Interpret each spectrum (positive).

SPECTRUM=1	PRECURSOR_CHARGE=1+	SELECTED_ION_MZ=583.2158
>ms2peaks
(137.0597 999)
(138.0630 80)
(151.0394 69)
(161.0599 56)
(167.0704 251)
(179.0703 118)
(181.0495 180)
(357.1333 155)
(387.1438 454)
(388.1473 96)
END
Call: The ion is C31H35O11+. Class: Furanoid lignans. Estimated probability 0.97. RT 3.1 min.
Fragment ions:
  137.0597: C8H9O2+
  151.0394: C8H7O3+
  161.0599: C10H9O2+
  167.0704: C9H11O3+
  179.0703: C10H11O3+
  181.0495: C9H9O4+
  357.1333: C20H21O6+
  387.1438: C21H23O7+

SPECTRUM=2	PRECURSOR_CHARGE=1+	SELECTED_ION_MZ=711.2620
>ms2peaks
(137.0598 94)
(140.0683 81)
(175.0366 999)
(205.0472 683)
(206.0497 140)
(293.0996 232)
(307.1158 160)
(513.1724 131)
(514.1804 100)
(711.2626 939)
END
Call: C35H44NaO14+; most likely C35H44O14 as [M+Na]+. No structure assigned. Estimated probability 0.91. RT 3.3 min.
Fragment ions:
  137.0598: C8H9O2+
  175.0366: C8H8NaO3+
  205.0472: C9H10NaO4+
  293.0996: C13H18NaO6+
  711.2626: C35H44NaO14+ precursor

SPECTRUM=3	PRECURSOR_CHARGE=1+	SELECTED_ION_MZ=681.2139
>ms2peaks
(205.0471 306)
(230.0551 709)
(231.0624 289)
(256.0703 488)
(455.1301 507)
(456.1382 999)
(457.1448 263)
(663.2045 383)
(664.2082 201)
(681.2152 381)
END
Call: C33H38NaO14+; most likely C33H38O14 as [M+Na]+. No structure assigned. Estimated probability 0.93. RT 3.3 min.
Fragment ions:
  205.0471: C9H10NaO4+
  230.0551: C11H11NaO4+•
  231.0624: C11H12NaO4+
  256.0703: C13H13NaO4+•
  455.1301: C22H24NaO9+
  456.1382: C22H25NaO9+•
  457.1448: C22H26NaO9+
  663.2045: C33H36NaO13+ loss of H2O
  664.2082: C33H37NaO13+•
  681.2152: C33H38NaO14+ precursor

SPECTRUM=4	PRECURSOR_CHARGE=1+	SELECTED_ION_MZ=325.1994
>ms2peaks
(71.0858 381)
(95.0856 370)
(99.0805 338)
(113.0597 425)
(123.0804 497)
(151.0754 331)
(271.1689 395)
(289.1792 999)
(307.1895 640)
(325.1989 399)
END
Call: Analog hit: FA 18:2;O3 | [M+H-H2O]+ | delta +13.9793 | +O -H2. That gives C18H29O5+. The scaffold is a hypothesis. RT 3.4 min.
Fragment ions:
  95.0856: C7H11+
  123.0804: C8H11O+
  151.0754: C9H11O2+
  271.1689: C18H23O2+ loss of 3 H2O
  289.1792: C18H25O3+ loss of 2 H2O
  307.1895: C18H27O4+ loss of H2O
  325.1989: C18H29O5+ precursor

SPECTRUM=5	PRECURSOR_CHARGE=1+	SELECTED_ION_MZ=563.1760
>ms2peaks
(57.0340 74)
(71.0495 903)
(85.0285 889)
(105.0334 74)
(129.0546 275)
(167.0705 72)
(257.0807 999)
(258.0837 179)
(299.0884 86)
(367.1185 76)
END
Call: C27H31O13+; most likely C27H30O13 as [M+H]+. No structure assigned. Class: Flavonoids. Estimated probability 0.99. RT 3.4 min.
Fragment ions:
  57.0340: C3H5O+
  71.0495: C4H7O+
  85.0285: C4H5O2+
  105.0334: C7H5O+
  129.0546: C6H9O3+
  167.0705: C9H11O3+
  257.0807: C15H13O4+
  367.1185: C21H19O6+

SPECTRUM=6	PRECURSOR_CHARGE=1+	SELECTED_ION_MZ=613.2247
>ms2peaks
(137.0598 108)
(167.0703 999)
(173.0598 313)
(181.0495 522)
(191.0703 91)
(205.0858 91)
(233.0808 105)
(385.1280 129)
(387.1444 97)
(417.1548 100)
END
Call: Ion formula probably C32H37O12+. Class: Furanoid lignans. Estimated probability 0.82. RT 3.2 min.
Fragment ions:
  137.0598: C8H9O2+
  167.0703: C9H11O3+
  173.0598: C11H9O2+
  181.0495: C9H9O4+
  191.0703: C11H11O3+
  205.0858: C12H13O3+
  233.0808: C13H13O4+
  385.1280: C21H21O7+
  387.1444: C21H23O7+
  417.1548: C22H25O8+

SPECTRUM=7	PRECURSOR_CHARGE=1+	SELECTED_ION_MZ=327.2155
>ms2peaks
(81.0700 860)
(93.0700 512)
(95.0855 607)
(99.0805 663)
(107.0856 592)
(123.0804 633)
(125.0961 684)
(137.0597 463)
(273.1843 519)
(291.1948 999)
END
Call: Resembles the [M+H-H2O]+ spectrum of FA 18:3;O2 (m/z 293.2111); the precursor differs by +H2O2. Ion formula C18H31O5+. The link is tentative. RT 3.0 min.
Fragment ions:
  81.0700: C6H9+
  93.0700: C7H9+
  95.0855: C7H11+
  107.0856: C8H11+
  123.0804: C8H11O+
  125.0961: C8H13O+

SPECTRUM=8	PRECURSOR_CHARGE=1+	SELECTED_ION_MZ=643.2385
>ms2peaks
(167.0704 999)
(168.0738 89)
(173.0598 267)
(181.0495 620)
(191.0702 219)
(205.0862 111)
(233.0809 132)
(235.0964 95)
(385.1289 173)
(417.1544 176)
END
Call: C33H39O13+; most likely C33H38O13 as [M+H]+. No structure assigned. Class: Furanoid lignans. Estimated probability 0.87. RT 3.1 min.
Fragment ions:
  167.0704: C9H11O3+
  173.0598: C11H9O2+
  181.0495: C9H9O4+
  191.0702: C11H11O3+
  205.0862: C12H13O3+
  233.0809: C13H13O4+
  235.0964: C13H15O4+
  385.1289: C21H21O7+
  417.1544: C22H25O8+

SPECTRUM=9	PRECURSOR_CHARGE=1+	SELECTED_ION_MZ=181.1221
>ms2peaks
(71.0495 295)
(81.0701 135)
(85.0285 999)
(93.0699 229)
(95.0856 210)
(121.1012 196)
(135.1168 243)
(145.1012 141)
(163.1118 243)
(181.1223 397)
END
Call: The ion is C11H17O2+. Estimated probability 1.00. RT 3.4 min.
Fragment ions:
  71.0495: C4H7O+
  81.0701: C6H9+
  85.0285: C4H5O2+ loss of C7H12
  93.0699: C7H9+ loss of C4H8O2
  95.0856: C7H11+ loss of C4H6O2
  121.1012: C9H13+ loss of C2H4O2
  135.1168: C10H15+ loss of CH2O2
  145.1012: C11H13+ loss of 2 H2O
  163.1118: C11H15O+ loss of H2O
  181.1223: C11H17O2+ precursor

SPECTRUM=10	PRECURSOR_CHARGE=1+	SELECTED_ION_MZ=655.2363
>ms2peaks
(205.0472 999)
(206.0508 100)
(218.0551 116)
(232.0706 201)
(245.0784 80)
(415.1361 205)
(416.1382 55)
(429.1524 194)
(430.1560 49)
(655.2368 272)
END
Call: C32H40NaO13+; most likely C32H40O13 as [M+Na]+. No structure assigned. Estimated probability 0.98. RT 3.0 min.
Fragment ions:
  205.0472: C9H10NaO4+
  218.0551: C10H11NaO4+•
  232.0706: C11H13NaO4+•
  245.0784: C12H14NaO4+
  655.2368: C32H40NaO13+ precursor
Candidates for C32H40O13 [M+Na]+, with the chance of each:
  COc1cc(C(O)C(CO)Oc2c(OC)cc(C(O)C(CO)Oc3c(OC)cc(C=CCO)cc3OC)cc2OC)ccc1O (in silico) (8%)
  COc1cc(C(O)C(CO)Oc2c(OC)cc(C=CCO)cc2OC)ccc1OC(CO)C(O)c1cc(OC)c(O)c(OC)c1 (in silico) (3%)
  not listed (89%)

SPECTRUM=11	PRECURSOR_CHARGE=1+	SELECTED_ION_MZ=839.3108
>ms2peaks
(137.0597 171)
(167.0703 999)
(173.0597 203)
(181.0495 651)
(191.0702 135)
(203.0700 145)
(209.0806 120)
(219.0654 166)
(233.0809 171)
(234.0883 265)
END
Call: The ion is C43H51O17+. Estimated probability 0.93. RT 3.4 min.
Fragment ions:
  137.0597: C8H9O2+
  167.0703: C9H11O3+
  173.0597: C11H9O2+
  181.0495: C9H9O4+
  191.0702: C11H11O3+
  203.0700: C12H11O3+
  209.0806: C11H13O4+
  219.0654: C12H11O4+
  233.0809: C13H13O4+
  234.0883: C13H14O4+•

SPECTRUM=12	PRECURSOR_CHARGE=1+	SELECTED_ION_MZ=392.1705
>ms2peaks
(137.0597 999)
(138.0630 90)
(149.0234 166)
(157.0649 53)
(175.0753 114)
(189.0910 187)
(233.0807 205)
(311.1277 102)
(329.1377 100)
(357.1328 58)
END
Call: Level 3: C20H22O7 | [M+NH4]+ | Nortrachelogenin or isomer | COc1cc(CC2COC(=O)C2(O)Cc2ccc(O)c(OC)c2)ccc1O. Class: Furanoid lignans. RT 3.2 min.
Fragment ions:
  137.0597: C8H9O2+
  157.0649: C11H9O+
  175.0753: C11H11O2+
  189.0910: C12H13O2+
  233.0807: C13H13O4+
  311.1277: C19H19O4+ loss of CH7NO3
  329.1377: C19H21O5+ loss of CH5NO2
  357.1328: C20H21O6+ loss of H2O + NH3

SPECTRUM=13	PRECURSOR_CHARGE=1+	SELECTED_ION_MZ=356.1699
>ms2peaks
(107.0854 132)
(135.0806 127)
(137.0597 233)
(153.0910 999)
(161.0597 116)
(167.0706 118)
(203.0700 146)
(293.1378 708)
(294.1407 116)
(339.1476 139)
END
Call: C17H26NO7+; most likely C17H22O7 as [M+NH4]+. No structure assigned. Estimated probability 0.93. RT 3.1 min.
Fragment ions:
  107.0854: C8H11+
  135.0806: C9H11O+
  137.0597: C8H9O2+
  153.0910: C9H13O2+
  161.0597: C10H9O2+
  167.0706: C9H11O3+
  293.1378: C16H21O5+ loss of CH5NO2

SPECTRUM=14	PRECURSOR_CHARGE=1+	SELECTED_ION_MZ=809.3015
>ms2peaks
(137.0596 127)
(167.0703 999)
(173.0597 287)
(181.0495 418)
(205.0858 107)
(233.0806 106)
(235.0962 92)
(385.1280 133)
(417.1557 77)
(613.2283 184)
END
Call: C42H49O16+; most likely C42H48O16 as [M+H]+. No structure assigned. Estimated probability 0.93. RT 3.2 min.
Fragment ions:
  137.0596: C8H9O2+
  167.0703: C9H11O3+
  173.0597: C11H9O2+
  181.0495: C9H9O4+
  205.0858: C12H13O3+
  233.0806: C13H13O4+
  235.0962: C13H15O4+
  385.1280: C21H21O7+
  417.1557: C22H25O8+
  613.2283: C32H37O12+

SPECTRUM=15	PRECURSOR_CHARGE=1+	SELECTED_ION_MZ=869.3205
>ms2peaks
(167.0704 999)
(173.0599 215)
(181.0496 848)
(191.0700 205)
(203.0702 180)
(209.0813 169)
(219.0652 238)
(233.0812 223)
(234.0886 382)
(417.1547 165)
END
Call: The ion is C44H53O18+. Estimated probability 0.91. RT 3.3 min.
Fragment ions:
  167.0704: C9H11O3+
  173.0599: C11H9O2+
  181.0496: C9H9O4+
  191.0700: C11H11O3+
  203.0702: C12H11O3+
  209.0813: C11H13O4+
  219.0652: C12H11O4+
  233.0812: C13H13O4+
  234.0886: C13H14O4+•
  417.1547: C22H25O8+
Candidates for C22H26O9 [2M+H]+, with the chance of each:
  Ciwujiatone, COc1cc(C(=O)C2COC(c3cc(OC)c(O)c(OC)c3)C2CO)cc(OC)c1O (15%)
  not listed (85%)

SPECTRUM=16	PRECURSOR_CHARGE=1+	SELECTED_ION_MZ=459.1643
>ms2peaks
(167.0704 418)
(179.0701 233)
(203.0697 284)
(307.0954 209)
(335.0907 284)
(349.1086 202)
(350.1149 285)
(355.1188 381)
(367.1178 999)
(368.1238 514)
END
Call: The ion is C24H27O9+. Estimated probability 0.92. RT 3.2 min.
Fragment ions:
  167.0704: C9H11O3+
  179.0701: C10H11O3+
  203.0697: C12H11O3+
  307.0954: C19H15O4+
  349.1086: C21H17O5+
  350.1149: C21H18O5+•
  355.1188: C20H19O6+
  367.1178: C21H19O6+ loss of C3H8O3
  368.1238: C21H20O6+•

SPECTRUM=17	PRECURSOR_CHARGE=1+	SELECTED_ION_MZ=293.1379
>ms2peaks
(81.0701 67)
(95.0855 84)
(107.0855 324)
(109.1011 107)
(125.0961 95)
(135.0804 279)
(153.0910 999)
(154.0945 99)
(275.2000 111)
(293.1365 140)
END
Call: Ion formula probably C16H21O5+. Estimated probability 0.80. RT 3.1 min.
Fragment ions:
  81.0701: C6H9+
  95.0855: C7H11+
  107.0855: C8H11+
  109.1011: C8H13+
  125.0961: C8H13O+
  135.0804: C9H11O+
  153.0910: C9H13O2+
  293.1365: C16H21O5+ precursor

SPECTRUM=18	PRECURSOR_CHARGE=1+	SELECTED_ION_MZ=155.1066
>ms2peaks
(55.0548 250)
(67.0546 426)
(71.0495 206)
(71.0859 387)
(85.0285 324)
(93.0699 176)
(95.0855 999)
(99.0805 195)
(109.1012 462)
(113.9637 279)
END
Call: The ion is C9H15O2+. Estimated probability 1.00. RT 3.4 min.
Fragment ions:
  55.0548: C4H7+
  67.0546: C5H7+ loss of C4H8O2
  71.0495: C4H7O+ loss of C5H8O
  71.0859: C5H11+ loss of C4H4O2
  85.0285: C4H5O2+ loss of C5H10
  93.0699: C7H9+ loss of C2H6O2
  95.0855: C7H11+ loss of C2H4O2
  99.0805: C6H11O+ loss of C3H4O
  109.1012: C8H13+ loss of CH2O2

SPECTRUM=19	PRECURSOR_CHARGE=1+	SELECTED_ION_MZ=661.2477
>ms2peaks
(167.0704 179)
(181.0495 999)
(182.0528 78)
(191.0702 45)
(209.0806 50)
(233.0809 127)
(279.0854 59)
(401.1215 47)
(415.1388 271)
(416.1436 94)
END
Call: C33H41O14+; most likely C33H40O14 as [M+H]+. No structure assigned. Class: Furanoid lignans. Estimated probability 0.99. RT 3.2 min.
Fragment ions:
  167.0704: C9H11O3+
  181.0495: C9H9O4+
  191.0702: C11H11O3+
  209.0806: C11H13O4+
  233.0809: C13H13O4+
  279.0854: C14H15O6+
  401.1215: C21H21O8+
  415.1388: C22H23O8+

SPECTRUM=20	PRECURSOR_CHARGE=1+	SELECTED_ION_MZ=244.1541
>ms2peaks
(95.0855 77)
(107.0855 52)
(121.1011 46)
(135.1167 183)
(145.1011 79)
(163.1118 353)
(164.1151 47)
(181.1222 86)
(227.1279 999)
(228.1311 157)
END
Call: The ion is C12H22NO4+. Estimated probability 1.00. RT 3.4 min.
Fragment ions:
  95.0855: C7H11+
  107.0855: C8H11+
  121.1011: C9H13+
  135.1167: C10H15+
  145.1011: C11H13+ loss of CH9NO4
  163.1118: C11H15O+ loss of CH7NO3
  181.1222: C11H17O2+ loss of CH5NO2
  227.1279: C12H19O4+ loss of NH3

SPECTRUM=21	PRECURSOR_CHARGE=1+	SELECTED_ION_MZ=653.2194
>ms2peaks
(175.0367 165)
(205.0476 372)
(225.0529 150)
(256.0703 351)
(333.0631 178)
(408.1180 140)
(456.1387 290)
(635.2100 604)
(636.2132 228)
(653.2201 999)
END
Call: C32H38NaO13+; most likely C32H38O13 as [M+Na]+. No structure assigned. Class: Furanoid lignans. Estimated probability 0.97. RT 3.1 min.
Fragment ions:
  175.0367: C8H8NaO3+
  205.0476: C9H10NaO4+
  225.0529: C12H10NaO3+
  256.0703: C13H13NaO4+•
  635.2100: C32H36NaO12+ loss of H2O
  653.2201: C32H38NaO13+ precursor

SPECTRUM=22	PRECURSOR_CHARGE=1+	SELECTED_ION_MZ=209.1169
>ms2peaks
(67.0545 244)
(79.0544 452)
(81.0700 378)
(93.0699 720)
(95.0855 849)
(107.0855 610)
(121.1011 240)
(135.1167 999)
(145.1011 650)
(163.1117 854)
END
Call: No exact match. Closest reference: Dihydroactinidiolide, CC1(C)CCCC2(C)OC(=O)C=C12 ([M+H]+ 181.1223), shifted by +27.9949 (+CO). So [M+H]+ of C12H16O3. The scaffold is a hypothesis. RT 3.3 min.
Fragment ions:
  67.0545: C5H7+
  79.0544: C6H7+
  81.0700: C6H9+
  93.0699: C7H9+
  95.0855: C7H11+
  107.0855: C8H11+
  121.1011: C9H13+ loss of C3H4O3
  135.1167: C10H15+ loss of C2H2O3
  145.1011: C11H13+ loss of CH2O2 + H2O
  163.1117: C11H15O+ loss of CH2O2

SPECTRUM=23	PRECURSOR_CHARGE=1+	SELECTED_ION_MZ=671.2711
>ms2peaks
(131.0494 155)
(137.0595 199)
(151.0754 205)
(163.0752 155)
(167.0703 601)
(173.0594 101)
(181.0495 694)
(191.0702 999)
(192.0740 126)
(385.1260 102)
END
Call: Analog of HDPP-syringaresinol (COc1cc(C(=O)C(CO)Oc2c(OC)cc(C3OCC4C(c5cc(OC)c(O)c(OC)c5)OCC34)cc2OC)cc(OC)c1O); mass difference +28.0313, +C2H4. That gives C35H42O13 ([M+H]+). Treat the relationship as a lead only. RT 3.3 min.
Fragment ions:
  131.0494: C9H7O+
  137.0595: C8H9O2+
  151.0754: C9H11O2+
  163.0752: C10H11O2+
  167.0703: C9H11O3+
  173.0594: C11H9O2+
  181.0495: C9H9O4+
  191.0702: C11H11O3+
  385.1260: C21H21O7+

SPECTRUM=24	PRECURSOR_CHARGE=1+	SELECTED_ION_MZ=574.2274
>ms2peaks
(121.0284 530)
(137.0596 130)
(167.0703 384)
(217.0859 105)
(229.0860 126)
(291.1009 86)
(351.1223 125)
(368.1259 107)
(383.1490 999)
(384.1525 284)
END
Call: C29H36NO11+; most likely C29H32O11 as [M+NH4]+. No structure assigned. Estimated probability 0.99. RT 3.3 min.
Fragment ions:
  121.0284: C7H5O2+
  137.0596: C8H9O2+
  167.0703: C9H11O3+
  217.0859: C13H13O3+
  229.0860: C14H13O3+
  291.1009: C19H15O3+
  351.1223: C21H19O5+
  368.1259: C21H20O6+•
  383.1490: C22H23O6+
Candidates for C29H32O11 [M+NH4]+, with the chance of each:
  SP(8-8)S, COc1cc(C(O)C2COC(c3cc(OC)c(O)c(OC)c3)C2COC(=O)c2ccc(O)cc2)cc(OC)c1O (25%)
  not listed (75%)

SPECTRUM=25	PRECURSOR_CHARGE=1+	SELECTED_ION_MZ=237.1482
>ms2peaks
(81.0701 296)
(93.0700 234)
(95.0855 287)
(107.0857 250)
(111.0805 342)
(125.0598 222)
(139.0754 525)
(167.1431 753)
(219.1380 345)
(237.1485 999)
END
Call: The ion is C14H21O3+. Estimated probability 1.00. RT 3.5 min.
Fragment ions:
  81.0701: C6H9+
  93.0700: C7H9+
  95.0855: C7H11+
  107.0857: C8H11+
  111.0805: C7H11O+
  125.0598: C7H9O2+
  139.0754: C8H11O2+ loss of C6H10O
  167.1431: C11H19O+ loss of C3H2O2
  219.1380: C14H19O2+ loss of H2O
  237.1485: C14H21O3+ precursor

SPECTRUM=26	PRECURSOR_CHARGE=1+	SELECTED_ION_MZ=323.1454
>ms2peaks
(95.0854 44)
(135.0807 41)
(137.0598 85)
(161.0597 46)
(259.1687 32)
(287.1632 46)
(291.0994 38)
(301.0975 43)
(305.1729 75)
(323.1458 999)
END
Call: The ion is C15H24NaO6+. Another ion of the same compound would help confirm this. Estimated probability 0.91. RT 3.0 min.
Fragment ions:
  95.0854: C7H11+
  135.0807: C9H11O+
  137.0598: C8H9O2+
  161.0597: C10H9O2+
  323.1458: C15H24NaO6+ precursor

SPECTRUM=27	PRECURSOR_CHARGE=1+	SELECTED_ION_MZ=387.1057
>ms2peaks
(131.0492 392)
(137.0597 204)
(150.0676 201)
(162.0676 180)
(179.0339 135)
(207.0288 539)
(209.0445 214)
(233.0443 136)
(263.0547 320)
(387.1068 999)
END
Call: [M+H]+ of C20H18O8: Cleomiscosin A, COc1cc(C2Oc3c(OC)cc4ccc(=O)oc4c3OC2CO)ccc1O, or an isomer much like it. Class: Coumarinolignans. Estimated probability 0.92. RT 3.3 min.
Fragment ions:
  131.0492: C9H7O+
  137.0597: C8H9O2+
  150.0676: C9H10O2+•
  162.0676: C10H10O2+•
  179.0339: C9H7O4+
  207.0288: C10H7O5+
  209.0445: C10H9O5+
  233.0443: C12H9O5+
  263.0547: C13H11O6+
  387.1068: C20H19O8+ precursor
Candidates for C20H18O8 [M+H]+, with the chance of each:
  Cleomiscosin B, COc1cc(C2Oc3c(c(OC)cc4ccc(=O)oc34)OC2CO)ccc1O (13%)
  Cleomiscosin A, COc1cc(C2Oc3c(OC)cc4ccc(=O)oc4c3OC2CO)ccc1O (12%)
  not listed (75%)

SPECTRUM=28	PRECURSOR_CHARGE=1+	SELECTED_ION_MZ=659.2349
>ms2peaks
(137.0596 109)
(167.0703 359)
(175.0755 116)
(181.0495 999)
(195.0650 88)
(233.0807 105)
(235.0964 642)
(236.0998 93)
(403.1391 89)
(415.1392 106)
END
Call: C33H39O14+; most likely C33H38O14 as [M+H]+. No structure assigned. Class: Furanoid lignans. Estimated probability 0.96. RT 3.3 min.
Fragment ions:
  137.0596: C8H9O2+
  167.0703: C9H11O3+
  175.0755: C11H11O2+
  181.0495: C9H9O4+
  195.0650: C10H11O4+
  233.0807: C13H13O4+
  235.0964: C13H15O4+
  403.1391: C21H23O8+
  415.1392: C22H23O8+

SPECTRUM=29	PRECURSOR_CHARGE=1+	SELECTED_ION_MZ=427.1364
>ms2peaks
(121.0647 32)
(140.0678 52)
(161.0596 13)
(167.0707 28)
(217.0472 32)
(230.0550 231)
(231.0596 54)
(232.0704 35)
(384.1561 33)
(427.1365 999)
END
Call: C21H24NaO8+; most likely C21H24O8 as [M+Na]+. No structure assigned. Estimated probability 0.94. RT 3.1 min.
Fragment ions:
  121.0647: C8H9O+
  161.0596: C10H9O2+
  167.0707: C9H11O3+
  217.0472: C10H10NaO4+
  230.0550: C11H11NaO4+•
  232.0704: C11H13NaO4+•
  427.1365: C21H24NaO8+ precursor

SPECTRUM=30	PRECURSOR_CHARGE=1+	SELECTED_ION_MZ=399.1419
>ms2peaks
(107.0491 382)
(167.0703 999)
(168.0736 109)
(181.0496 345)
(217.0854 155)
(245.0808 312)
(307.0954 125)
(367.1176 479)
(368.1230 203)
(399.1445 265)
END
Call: The ion is C22H23O7+. Estimated probability 0.99. RT 3.4 min.
Fragment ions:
  107.0491: C7H7O+
  167.0703: C9H11O3+
  181.0496: C9H9O4+
  217.0854: C13H13O3+
  245.0808: C14H13O4+
  307.0954: C19H15O4+ loss of C3H8O3
  367.1176: C21H19O6+ loss of CH4O
  399.1445: C22H23O7+ precursor
Candidates, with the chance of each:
  COc1cc(C=C2C(=O)OCC2Cc2cc(OC)c(O)c(OC)c2)cc(OC)c1O as [M+H-H2O]+ (in silico) (8%)
  Ciwujiatone, COc1cc(C(=O)C2COC(c3cc(OC)c(O)c(OC)c3)C2CO)cc(OC)c1O as [M+H-2H2O]+ (7%)
  not listed (85%)

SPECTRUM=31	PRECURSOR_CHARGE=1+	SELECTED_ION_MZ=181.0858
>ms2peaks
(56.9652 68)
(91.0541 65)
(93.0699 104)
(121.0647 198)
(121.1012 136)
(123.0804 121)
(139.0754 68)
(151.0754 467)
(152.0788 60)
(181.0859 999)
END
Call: C10H13O3+; most likely C10H12O3 as [M+H]+. No structure assigned. Estimated probability 0.86. RT 3.2 min.
Fragment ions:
  91.0541: C7H7+ loss of C3H6O3
  93.0699: C7H9+ loss of C3H4O3
  121.0647: C8H9O+ loss of C2H4O2
  123.0804: C8H11O+ loss of C2H2O2
  139.0754: C8H11O2+ loss of C2H2O
  151.0754: C9H11O2+ loss of CH2O
  181.0859: C10H13O3+ precursor

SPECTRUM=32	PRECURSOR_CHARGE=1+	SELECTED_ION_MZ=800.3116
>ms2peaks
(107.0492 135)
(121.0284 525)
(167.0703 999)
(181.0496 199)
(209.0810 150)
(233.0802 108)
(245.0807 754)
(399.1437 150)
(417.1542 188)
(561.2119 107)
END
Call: C40H50NO16+; most likely C40H46O16 as [M+NH4]+. No structure assigned. Estimated probability 0.93. RT 3.4 min.
Fragment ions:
  107.0492: C7H7O+
  121.0284: C7H5O2+
  167.0703: C9H11O3+
  181.0496: C9H9O4+
  209.0810: C11H13O4+
  233.0802: C13H13O4+
  245.0807: C14H13O4+
  399.1437: C22H23O7+
  417.1542: C22H25O8+
  561.2119: C32H33O9+
Candidates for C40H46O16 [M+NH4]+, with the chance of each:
  G b S r S acetate, COc1cc(C(OC(C)=O)C(COC(C)=O)Oc2c(OC)cc(C3OCC4C(c5cc(OC)c(OC(C)=O)c(OC)c5)OCC34)cc2OC)ccc1OC(C)=O (16%)
  COc1cc(C2OCC3C(c4cc(OC)c(OC(COC(C)=O)C(OC(C)=O)c5cc(OC)c(OC(C)=O)c(OC)c5)c(OC)c4)OCC23)ccc1OC(C)=O (in silico) (3%)
  not listed (81%)

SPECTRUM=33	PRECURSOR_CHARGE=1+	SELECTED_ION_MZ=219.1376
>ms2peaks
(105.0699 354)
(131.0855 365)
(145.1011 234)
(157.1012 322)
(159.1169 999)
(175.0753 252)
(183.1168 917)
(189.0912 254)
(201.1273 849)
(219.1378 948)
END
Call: The ion is C14H19O2+. Estimated probability 1.00. RT 3.1 min.
Fragment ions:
  105.0699: C8H9+
  131.0855: C10H11+ loss of C4H8O2
  145.1011: C11H13+ loss of C3H6O2
  157.1012: C12H13+ loss of C2H6O2
  159.1169: C12H15+ loss of C2H4O2
  175.0753: C11H11O2+ loss of C3H8
  183.1168: C14H15+ loss of 2 H2O
  189.0912: C12H13O2+ loss of C2H6
  201.1273: C14H17O+ loss of H2O
  219.1378: C14H19O2+ precursor

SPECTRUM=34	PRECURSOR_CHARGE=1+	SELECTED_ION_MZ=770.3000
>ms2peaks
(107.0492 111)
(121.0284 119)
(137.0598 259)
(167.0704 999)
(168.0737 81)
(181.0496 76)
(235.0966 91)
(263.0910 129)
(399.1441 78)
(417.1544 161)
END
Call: C39H48NO15+; most likely C39H44O15 as [M+NH4]+. No structure assigned. Class: Furanoid lignans. Estimated probability 0.94. RT 3.4 min.
Fragment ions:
  107.0492: C7H7O+
  121.0284: C7H5O2+
  137.0598: C8H9O2+
  167.0704: C9H11O3+
  181.0496: C9H9O4+
  235.0966: C13H15O4+
  263.0910: C14H15O5+
  399.1441: C22H23O7+
  417.1544: C22H25O8+
Candidates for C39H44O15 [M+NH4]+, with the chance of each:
  COc1cc(C(O)C(CO)Oc2c(OC)cc(C3OCC(C(O)c4cc(OC)c(O)c(OC)c4)C3COC(=O)c3ccc(O)cc3)cc2OC)ccc1O (20%)
  not listed (80%)

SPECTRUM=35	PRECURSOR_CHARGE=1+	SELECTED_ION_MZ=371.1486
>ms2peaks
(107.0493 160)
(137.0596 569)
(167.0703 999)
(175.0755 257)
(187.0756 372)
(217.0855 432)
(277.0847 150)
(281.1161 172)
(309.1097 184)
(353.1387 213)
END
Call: The ion is C21H23O6+. Estimated probability 1.00. RT 3.3 min.
Fragment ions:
  107.0493: C7H7O+
  137.0596: C8H9O2+
  167.0703: C9H11O3+
  175.0755: C11H11O2+
  187.0756: C12H11O2+
  217.0855: C13H13O3+
  277.0847: C18H13O3+ loss of C3H10O3
  281.1161: C18H17O3+ loss of C3H6O3
  353.1387: C21H21O5+ loss of H2O

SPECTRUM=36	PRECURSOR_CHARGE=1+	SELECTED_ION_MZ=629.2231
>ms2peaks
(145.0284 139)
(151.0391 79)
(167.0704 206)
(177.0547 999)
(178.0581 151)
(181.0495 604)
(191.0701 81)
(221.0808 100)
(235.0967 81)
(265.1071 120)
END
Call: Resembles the [M+H]+ spectrum of HDPP-syringaresinol (COc1cc(C(=O)C(CO)Oc2c(OC)cc(C3OCC4C(c5cc(OC)c(O)c(OC)c5)OCC34)cc2OC)cc(OC)c1O, m/z 643.2385); the precursor differs by -CH2. Formula C32H36O13, [M+H]+. The scaffold is a hypothesis. RT 3.4 min.
Fragment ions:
  151.0391: C8H7O3+
  167.0704: C9H11O3+
  177.0547: C10H9O3+
  181.0495: C9H9O4+
  191.0701: C11H11O3+
  221.0808: C12H13O4+
  235.0967: C13H15O4+

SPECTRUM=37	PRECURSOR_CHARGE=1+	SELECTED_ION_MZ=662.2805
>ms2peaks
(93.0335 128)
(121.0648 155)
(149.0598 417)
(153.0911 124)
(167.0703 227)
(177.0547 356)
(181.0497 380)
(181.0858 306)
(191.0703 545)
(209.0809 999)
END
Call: C33H44NO13+; most likely C33H40O13 as [M+NH4]+. No structure assigned. Estimated probability 1.00. RT 3.4 min.
Fragment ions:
  93.0335: C6H5O+
  121.0648: C8H9O+
  149.0598: C9H9O2+
  153.0911: C9H13O2+
  167.0703: C9H11O3+
  177.0547: C10H9O3+
  181.0497: C9H9O4+
  181.0858: C10H13O3+
  191.0703: C11H11O3+
  209.0809: C11H13O4+

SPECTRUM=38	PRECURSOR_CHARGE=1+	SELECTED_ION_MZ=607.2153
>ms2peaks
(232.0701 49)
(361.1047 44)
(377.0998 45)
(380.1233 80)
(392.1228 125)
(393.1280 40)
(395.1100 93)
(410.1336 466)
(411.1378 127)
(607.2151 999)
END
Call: C31H36NaO11+; most likely C31H36O11 as [M+Na]+. No structure assigned. Class: 2-arylbenzofuran flavonoids. Estimated probability 0.96. RT 3.2 min.
Fragment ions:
  232.0701: C11H13NaO4+•
  607.2151: C31H36NaO11+ precursor
Candidates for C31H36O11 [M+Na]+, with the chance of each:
  buddlenol B, COc1cc(C(O)C(CO)Oc2c(OC)cc(C3Oc4c(OC)cc(C=CCO)cc4C3CO)cc2OC)ccc1O (47%)
  not listed (53%)

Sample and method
Sample origin: Mus musculus
Instrument: Q Exactive
Study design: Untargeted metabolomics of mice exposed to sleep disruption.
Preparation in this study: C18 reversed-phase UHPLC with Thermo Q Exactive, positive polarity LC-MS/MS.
Strain: C57BL/6N
Method: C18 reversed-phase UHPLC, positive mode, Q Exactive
Treatment: sleep disruption (group not specified)
Title: ONR MouseStudy
